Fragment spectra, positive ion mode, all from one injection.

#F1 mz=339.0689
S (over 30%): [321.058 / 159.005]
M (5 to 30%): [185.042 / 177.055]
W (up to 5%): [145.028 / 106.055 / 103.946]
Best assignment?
Likely formula C13H16O9 ([M+Na]+, ion C13H16NaO9+). (p = 0.99). Elutes at 2.1 min.

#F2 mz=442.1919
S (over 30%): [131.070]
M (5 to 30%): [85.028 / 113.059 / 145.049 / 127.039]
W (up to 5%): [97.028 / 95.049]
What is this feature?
Main product ions: 145.049 C6H9O4+, 131.070 C6H11O3+, 127.039 C6H7O3+, 113.059 C6H9O2+, 97.028 C5H5O2+, 85.028 C4H5O2+. Likely formula C17H28O12 ([M+NH4]+, ion C17H32NO12+). (p = 0.99). Elutes at 2.0 min.

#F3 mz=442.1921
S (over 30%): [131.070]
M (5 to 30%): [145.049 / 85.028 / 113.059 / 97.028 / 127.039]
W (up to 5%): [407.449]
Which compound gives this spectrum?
Peaks explained: 145.049 C6H9O4+, 131.070 C6H11O3+, 113.059 C6H9O2+, 85.028 C4H5O2+. Likely formula C17H28O12 ([M+NH4]+, ion C17H32NO12+). (p = 0.98). Elutes at 2.2 min.

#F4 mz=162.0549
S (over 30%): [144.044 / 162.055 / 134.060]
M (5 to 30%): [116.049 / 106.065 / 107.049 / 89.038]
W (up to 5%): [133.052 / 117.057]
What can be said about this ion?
Fragments: 144.044 C9H6NO+, 134.060 C8H8NO+, 116.049 C8H6N+, 107.049 C7H7O+, 106.065 C7H8N+, 89.038 C7H5+. Likely formula C9H7NO2 ([M+H]+, ion C9H8NO2+). Likely class: Quinolines and derivatives. (p = 0.95). Elutes at 1.9 min.
Chance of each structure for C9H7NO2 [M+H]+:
Quinoline-4,8-diol, Oc1ccnc2c(O)cccc12, p=0.06
quinoline-2,6-diol, Oc1ccc2nc(O)ccc2c1, p=0.05
1,5-isoquinolinediol, O=c1[nH]ccc2c(O)cccc12, p=0.04
4,6-Dihydroxyquinoline, O=c1cc[nH]c2ccc(O)cc12, p=0.04
something else, p=0.81

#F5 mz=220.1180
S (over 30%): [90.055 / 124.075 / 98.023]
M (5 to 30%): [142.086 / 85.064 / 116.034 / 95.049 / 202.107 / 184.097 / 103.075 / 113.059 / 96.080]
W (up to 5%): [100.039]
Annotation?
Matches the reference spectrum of pantothenic acid. Formula C9H17NO5, ion [M+H]+, structure CC(C)(CO)C(O)C(=O)NCCC(=O)O. No standard was run, so an isomer is possible. Elutes at 2.1 min.

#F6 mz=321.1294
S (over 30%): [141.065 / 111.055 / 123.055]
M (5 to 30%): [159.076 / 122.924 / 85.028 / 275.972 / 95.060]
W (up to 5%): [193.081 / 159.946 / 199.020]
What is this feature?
Assigned ions: 141.065 C6H9N2O2+, 111.055 C5H7N2O+. Likely formula C12H20N2O8 ([M+H]+, ion C12H21N2O8+). (p = 0.96). Elutes at 1.5 min.

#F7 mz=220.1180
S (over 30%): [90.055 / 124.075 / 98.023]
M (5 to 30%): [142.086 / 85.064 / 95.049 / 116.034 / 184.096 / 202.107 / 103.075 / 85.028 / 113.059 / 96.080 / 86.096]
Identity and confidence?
Fragments: 124.075 C7H10NO+, 98.023 C4H4NO2+, 90.055 C3H8NO2+. Tentative: pantothenic acid (C9H17NO5, [M+H]+), CC(C)(CO)C(O)C(=O)NCCC(=O)O, or a close isomer. Compound class: Organic oxygen compounds / Organooxygen compounds. Elutes at 1.9 min.

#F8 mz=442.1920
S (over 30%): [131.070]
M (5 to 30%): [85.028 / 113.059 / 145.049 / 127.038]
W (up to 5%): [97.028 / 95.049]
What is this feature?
Peaks explained: 145.049 C6H9O4+, 131.070 C6H11O3+, 113.059 C6H9O2+, 85.028 C4H5O2+. The ion is C17H32NO12+. (p = 1.00). Elutes at 2.1 min.

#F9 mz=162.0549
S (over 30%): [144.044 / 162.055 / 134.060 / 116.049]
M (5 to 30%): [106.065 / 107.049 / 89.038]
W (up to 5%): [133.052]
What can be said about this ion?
Likely formula C9H7NO2 ([M+H]+, ion C9H8NO2+). (p = 0.95). Elutes at 1.9 min.
Chance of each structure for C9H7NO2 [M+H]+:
Quinoline-4,8-diol, Oc1ccnc2c(O)cccc12, p=0.06
quinoline-2,6-diol, Oc1ccc2nc(O)ccc2c1, p=0.05
1,5-isoquinolinediol, O=c1[nH]ccc2c(O)cccc12, p=0.04
4,6-Dihydroxyquinoline, O=c1cc[nH]c2ccc(O)cc12, p=0.04
something else, p=0.81

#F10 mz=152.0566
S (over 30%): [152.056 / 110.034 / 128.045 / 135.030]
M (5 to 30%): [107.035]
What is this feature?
Fragments: 135.030 C5H3N4O+, 110.034 C4H4N3O+, 107.035 C4H3N4+. The ion is C5H6N5O+. Likely class: Imidazopyrimidines. (p = 1.00). Elutes at 1.8 min.

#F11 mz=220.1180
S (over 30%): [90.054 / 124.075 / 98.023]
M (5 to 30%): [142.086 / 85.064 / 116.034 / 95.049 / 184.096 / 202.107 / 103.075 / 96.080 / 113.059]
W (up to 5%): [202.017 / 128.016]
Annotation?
Fragment formulas: 142.086 C7H12NO2+, 124.075 C7H10NO+, 116.034 C4H6NO3+, 98.023 C4H4NO2+, 90.054 C3H8NO2+, 85.064 C5H9O+. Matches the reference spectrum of pantothenic acid. Formula C9H17NO5, ion [M+H]+, structure C(CC(=O)O)NC(=O)C(O)C(C)(C)CO. Belongs to Organic oxygen compounds / Organooxygen compounds. Elutes at 2.0 min.

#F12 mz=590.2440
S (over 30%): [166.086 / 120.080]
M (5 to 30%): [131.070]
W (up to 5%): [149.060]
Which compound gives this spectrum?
The ion is C26H40NO14+. Likely class: Carboxylic acids and derivatives. (p = 0.99). Elutes at 2.0 min.

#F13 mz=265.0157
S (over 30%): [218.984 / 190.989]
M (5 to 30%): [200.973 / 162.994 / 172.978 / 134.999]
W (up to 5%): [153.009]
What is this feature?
No confident match or formula. Elutes at 1.4 min.

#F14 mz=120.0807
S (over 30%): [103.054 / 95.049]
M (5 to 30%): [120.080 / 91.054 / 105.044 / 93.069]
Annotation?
The ion is C8H10N+. (p = 1.00). Elutes at 2.1 min.

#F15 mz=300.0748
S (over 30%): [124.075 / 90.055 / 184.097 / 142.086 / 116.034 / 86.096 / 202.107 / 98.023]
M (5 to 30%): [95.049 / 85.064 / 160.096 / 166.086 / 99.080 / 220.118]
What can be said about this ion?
Likely formula C9H17NO8S ([M+H]+, ion C9H18NO8S+). Likely class: Carboxylic acids and derivatives. (p = 0.99). Elutes at 1.9 min.
Chance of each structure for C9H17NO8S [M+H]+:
CC(C)(COS(=O)(=O)O)C(O)C(=O)NCCC(=O)O (in silico), p=0.14
CC(C)(CO)C(OS(=O)(=O)O)C(=O)NCCC(=O)O (in silico), p=0.04
CC(C)(CO)C(O)C(=O)NCCC(=O)OS(=O)(=O)O, p=0.03
something else, p=0.79

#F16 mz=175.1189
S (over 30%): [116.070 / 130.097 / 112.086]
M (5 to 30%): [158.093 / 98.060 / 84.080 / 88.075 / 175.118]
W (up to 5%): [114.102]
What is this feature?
Arginine, NC(N)=NCCCC(N)C(=O)O; C6H14N4O2, [M+H]+. No standard was run. (p = 0.91). Elutes at 1.7 min.
Chance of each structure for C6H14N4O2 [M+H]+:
Arginine, NC(N)=NCCCC(N)C(=O)O, p=0.91
something else, p=0.09

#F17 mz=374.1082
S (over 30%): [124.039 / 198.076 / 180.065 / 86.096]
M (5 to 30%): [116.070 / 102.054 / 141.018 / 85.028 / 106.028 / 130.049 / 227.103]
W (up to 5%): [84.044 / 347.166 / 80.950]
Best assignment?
The ion is C15H20NO10+. Likely class: Organooxygen compounds. (p = 0.99). Elutes at 1.9 min.

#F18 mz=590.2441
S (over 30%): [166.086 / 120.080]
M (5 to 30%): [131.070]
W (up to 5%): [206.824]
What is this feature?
The ion is C26H40NO14+. (p = 0.99). Elutes at 2.0 min.

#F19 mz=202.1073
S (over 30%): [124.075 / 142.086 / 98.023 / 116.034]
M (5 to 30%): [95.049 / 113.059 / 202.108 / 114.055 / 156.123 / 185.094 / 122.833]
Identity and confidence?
The ion is C9H16NO4+. (p = 1.00). Elutes at 2.1 min.

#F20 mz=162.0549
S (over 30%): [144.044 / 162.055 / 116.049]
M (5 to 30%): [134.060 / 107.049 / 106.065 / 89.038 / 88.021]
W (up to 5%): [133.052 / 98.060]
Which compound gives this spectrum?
Fragments: 144.044 C9H6NO+, 134.060 C8H8NO+, 116.049 C8H6N+, 107.049 C7H7O+. The ion is C9H8NO2+. (p = 1.00). Elutes at 2.1 min.

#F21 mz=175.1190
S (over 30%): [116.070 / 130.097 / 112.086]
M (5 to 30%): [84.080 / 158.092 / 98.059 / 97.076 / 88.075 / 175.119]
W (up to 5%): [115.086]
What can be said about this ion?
Arginine, NC(N)=NCCCC(N)C(=O)O; C6H14N4O2, [M+H]+. No standard was run. (p = 0.91). Elutes at 1.6 min.
Chance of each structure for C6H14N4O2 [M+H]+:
Arginine, NC(N)=NCCCC(N)C(=O)O, p=0.91
something else, p=0.09

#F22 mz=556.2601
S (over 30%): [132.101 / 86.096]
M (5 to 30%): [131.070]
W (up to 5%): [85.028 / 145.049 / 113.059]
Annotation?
Ion formula probably C23H42NO14+. (p = 0.81). Elutes at 1.9 min.

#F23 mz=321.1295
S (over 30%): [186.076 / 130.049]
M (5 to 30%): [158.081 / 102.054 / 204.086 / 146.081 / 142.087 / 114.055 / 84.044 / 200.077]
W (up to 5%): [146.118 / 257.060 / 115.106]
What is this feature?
Likely formula C12H20N2O8 ([M+H]+, ion C12H21N2O8+). Likely class: Carboxylic acids and derivatives. (p = 0.97). Elutes at 2.0 min.
Chance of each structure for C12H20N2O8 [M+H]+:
3-epi-3-hydroxy-2'-deoxymugineic acid, O=C(O)C(O)CCNC(CCN1CC(O)C1C(=O)O)C(=O)O, p=0.14
something else, p=0.86

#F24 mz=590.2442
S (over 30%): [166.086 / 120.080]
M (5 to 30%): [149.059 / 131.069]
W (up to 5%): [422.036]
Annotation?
Fragments: 166.086 C9H12NO2+, 149.059 C9H9O2+, 120.080 C8H10N+. Likely formula C26H39NO14 ([M+H]+, ion C26H40NO14+). Likely class: Carboxylic acids and derivatives. (p = 0.96). Elutes at 2.1 min.

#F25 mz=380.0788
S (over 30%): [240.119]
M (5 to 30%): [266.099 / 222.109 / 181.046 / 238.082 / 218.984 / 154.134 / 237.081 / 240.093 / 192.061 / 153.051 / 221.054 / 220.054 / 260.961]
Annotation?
Unassigned. Elutes at 1.5 min.

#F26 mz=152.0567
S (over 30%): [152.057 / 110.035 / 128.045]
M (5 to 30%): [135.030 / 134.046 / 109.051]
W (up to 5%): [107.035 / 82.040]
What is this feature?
C5H5N5O, seen as [M+H]+. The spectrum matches guanine, N=c1nc(O)c2nc[nH]c2[nH]1 (MSI level 2). Elutes at 1.7 min.

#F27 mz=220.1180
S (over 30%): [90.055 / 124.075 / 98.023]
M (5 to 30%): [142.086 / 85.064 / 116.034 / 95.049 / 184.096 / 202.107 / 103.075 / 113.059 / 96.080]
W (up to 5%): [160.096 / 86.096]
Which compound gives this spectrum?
Fragments: 142.086 C7H12NO2+, 124.075 C7H10NO+, 116.034 C4H6NO3+, 98.023 C4H4NO2+, 90.055 C3H8NO2+, 85.064 C5H9O+. Putatively pantothenic acid (C9H17NO5, [M+H]+): CC(C)(CO)C(O)C(=O)NCCC(=O)O. Elutes at 2.0 min.

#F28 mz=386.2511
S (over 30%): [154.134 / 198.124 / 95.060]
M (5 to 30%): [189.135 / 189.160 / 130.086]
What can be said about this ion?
No confident match or formula. Elutes at 1.6 min.

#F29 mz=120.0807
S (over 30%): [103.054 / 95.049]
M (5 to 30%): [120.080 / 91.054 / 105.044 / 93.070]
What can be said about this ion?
Main product ions: 103.054 C8H7+, 93.070 C7H9+, 91.054 C7H7+. The ion is C8H10N+. (p = 1.00). Elutes at 2.0 min.

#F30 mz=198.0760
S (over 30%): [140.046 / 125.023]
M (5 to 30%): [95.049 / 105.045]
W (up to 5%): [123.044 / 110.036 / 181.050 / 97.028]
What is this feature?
Fragments: 125.023 C6H5O3+, 95.049 C6H7O+. The ion is C9H12NO4+. Likely class: Phenols. (p = 1.00). Elutes at 2.1 min.

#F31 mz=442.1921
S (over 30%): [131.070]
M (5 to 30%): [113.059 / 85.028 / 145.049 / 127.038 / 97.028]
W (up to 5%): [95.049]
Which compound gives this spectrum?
Fragments: 131.070 C6H11O3+, 113.059 C6H9O2+, 85.028 C4H5O2+. Likely formula C17H28O12 ([M+NH4]+, ion C17H32NO12+). (p = 0.99). Elutes at 1.9 min.

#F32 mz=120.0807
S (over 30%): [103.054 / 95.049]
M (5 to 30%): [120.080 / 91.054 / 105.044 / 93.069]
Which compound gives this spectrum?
The ion is C8H10N+. (p = 1.00). Elutes at 2.0 min.

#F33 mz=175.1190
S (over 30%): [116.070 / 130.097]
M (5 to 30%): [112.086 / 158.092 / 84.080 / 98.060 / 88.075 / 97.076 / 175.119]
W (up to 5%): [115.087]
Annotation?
Fragment formulas: 158.092 C6H12N3O2+, 130.097 C5H12N3O+, 116.070 C5H10NO2+, 112.086 C5H10N3+, 98.060 C5H8NO+, 84.080 C5H10N+. Arginine, NC(N)=NCCCC(N)C(=O)O; C6H14N4O2, [M+H]+. No standard was run. Likely class: Carboxylic acids and derivatives. (p = 0.91). Elutes at 1.6 min.
Chance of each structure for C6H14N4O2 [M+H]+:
Arginine, NC(N)=NCCCC(N)C(=O)O, p=0.91
something else, p=0.09

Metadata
Source: Sorghum bicolor
Acquired on: Orbitrap Fusion
This injection: strain: accession PI29; method: HSS T3 reversed-phase LC, positive ESI, Orbitrap Fusion; material: root
Project: Sorghum Root Metabolomics
Accession: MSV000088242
